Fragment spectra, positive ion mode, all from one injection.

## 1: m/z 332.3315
[91.054,100] = C7H7+
[240.269,30] = C16H34N+
[332.331,36] = C23H42N+ (precursor)
Call: [M]+ of C23H42N: Benzyl-dimethyl-tetradecylammonium, CCCCCCCCCCCCCC[N+](C)(C)Cc1ccccc1, or an isomer much like it. Likely class: Benzene and substituted derivatives. Confidence 0.97. tR 10.8 min.
Ranked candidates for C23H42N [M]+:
Benzyl-dimethyl-tetradecylammonium, CCCCCCCCCCCCCC[N+](C)(C)Cc1ccccc1 (97%)
other (3%)

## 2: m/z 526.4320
[87.044,4] = C4H7O2+
[89.060,100]
[103.039,3]
[133.086,66]
[177.112,13]
[195.123,2]
[221.139,3]
[239.149,5] = C10H23O6+
[283.176,5] = C12H27O7+
[327.202,55] = C14H31O8+
Call: Ion C27H60NO8+, likely [M+NH4]+ of C27H56O8; structure open. Likely class: Organooxygen compounds. Confidence 0.99. tR 10.8 min.
Ranked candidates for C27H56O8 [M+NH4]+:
CCCCCCCCCCCCCOCCOCCOCCOCCOCCOCCOCCO (19%)
CCCCCCCCCCCC(C)OCCOCCOCCOCCOCCOCCOCCO (in silico) (10%)
other (71%)

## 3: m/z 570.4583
[87.044,6] = C4H7O2+
[89.060,100] = C4H9O2+
[103.039,2]
[131.070,2]
[133.086,63] = C6H13O3+
[177.112,14] = C8H17O4+
[221.139,3]
[283.176,4] = C12H27O7+
[327.202,4] = C14H31O8+
[371.228,40] = C16H35O9+
Call: Ion C29H64NO9+, likely [M+NH4]+ of C29H60O9; structure open. Likely class: Organooxygen compounds. Confidence 0.96. tR 10.8 min.
Ranked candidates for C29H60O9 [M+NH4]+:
CCCCCCCCCCCC(C)OCCOCCOCCOCCOCCOCCOCCOCCO (26%)
CCCCCCCCCCCCCOCCOCCOCCOCCOCCOCCOCCOCCO (14%)
CCCCCCCCCCC(CC)OCCOCCOCCOCCOCCOCCOCCOCCO (in silico) (4%)
CCCCCCC(CCCCCC)OCCOCCOCCOCCOCCOCCOCCOCCO (in silico) (3%)
other (53%)

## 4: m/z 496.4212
[87.044,3]
[89.060,100]
[90.063,2]
[133.086,58]
[177.112,13]
[195.123,5] = C8H19O5+
[197.190,2]
[239.149,5] = C10H23O6+
[283.176,76] = C12H27O7+
[496.420,4] = C26H58NO7+ (precursor)
Call: Ion C26H58NO7+, likely [M+NH4]+ of C26H54O7; structure open. Likely class: Organooxygen compounds. Confidence 0.92. tR 10.8 min.
Ranked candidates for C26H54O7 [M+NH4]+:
3,6,9,12,15,18-Hexaoxadotriacontan-1-ol, CCCCCCCCCCCCCCOCCOCCOCCOCCOCCOCCO (30%)
CCCCCCCCCCCCC(C)OCCOCCOCCOCCOCCOCCO (in silico) (7%)
other (63%)

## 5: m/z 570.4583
[87.044,7] = C4H7O2+
[89.060,100] = C4H9O2+
[131.070,2]
[133.086,63] = C6H13O3+
[177.112,13] = C8H17O4+
[221.139,3]
[283.176,4] = C12H27O7+
[283.264,5] = C18H35O2+
[327.202,4]
[371.228,41] = C16H35O9+
Call: Ion C29H64NO9+, likely [M+NH4]+ of C29H60O9; structure open. Likely class: Organooxygen compounds. Confidence 0.96. tR 10.9 min.
Ranked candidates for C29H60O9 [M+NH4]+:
CCCCCCCCCCCC(C)OCCOCCOCCOCCOCCOCCOCCOCCO (26%)
CCCCCCCCCCCCCOCCOCCOCCOCCOCCOCCOCCOCCO (14%)
CCCCCCCCCCC(CC)OCCOCCOCCOCCOCCOCCOCCOCCO (in silico) (4%)
CCCCCCC(CCCCCC)OCCOCCOCCOCCOCCOCCOCCOCCO (in silico) (3%)
other (53%)

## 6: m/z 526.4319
[71.086,3]
[87.044,5] = C4H7O2+
[89.060,100]
[103.039,3]
[133.086,68]
[177.112,13]
[221.139,3]
[239.150,4] = C10H23O6+
[283.176,5] = C12H27O7+
[327.202,53] = C14H31O8+
Call: Ion C27H60NO8+, likely [M+NH4]+ of C27H56O8; structure open. Likely class: Organooxygen compounds. Confidence 0.99. tR 10.9 min.
Ranked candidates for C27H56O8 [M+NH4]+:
CCCCCCCCCCCCCOCCOCCOCCOCCOCCOCCOCCO (19%)
CCCCCCCCCCCC(C)OCCOCCOCCOCCOCCOCCOCCO (in silico) (10%)
other (71%)

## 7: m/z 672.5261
[87.044,10] = C4H7O2+
[89.060,100] = C4H9O2+
[131.070,4]
[133.086,64] = C6H13O3+
[177.112,14] = C8H17O4+
[221.139,4] = C10H21O5+
[241.216,4]
[415.254,3]
[459.280,30] = C20H43O11+
[672.521,3] = C34H74NO11+ (precursor)
Call: Ion C34H74NO11+, likely [M+NH4]+ of C34H70O11; structure open. Likely class: Organooxygen compounds. Confidence 0.93. tR 10.9 min.
Ranked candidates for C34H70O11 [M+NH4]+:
CCCCCCCCCCCCCCOCCOCCOCCOCCOCCOCCOCCOCCOCCOCCO (28%)
CCCCCCCCCCCCC(C)OCCOCCOCCOCCOCCOCCOCCOCCOCCOCCO (in silico) (5%)
other (67%)

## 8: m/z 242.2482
[56.049,10]
[57.070,44] = C4H9+
[60.044,4]
[71.085,10] = C5H11+
[74.060,100] = C3H8NO+
[85.101,3] = C6H13+
[102.091,4] = C5H12NO+
[116.107,5] = C6H14NO+
[200.238,9]
[242.249,98] = C15H32NO+ (precursor)
Call: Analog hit: 1-Dodecyl-2-pyrrolidinone | CCCCCCCCCCCCN1CCCC1=O | [M+H]+ | delta -12.0000 | -C. Ion C15H32NO+, neutral C15H31NO. The formula is firmer than the structure. tR 10.9 min.

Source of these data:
Source: Escherichia coli
Acquired on: Orbitrap ID-X
Sample: method: Orbitrap ID-X LC-MS/MS; extract: butanol; genotype: empty vector control
Title: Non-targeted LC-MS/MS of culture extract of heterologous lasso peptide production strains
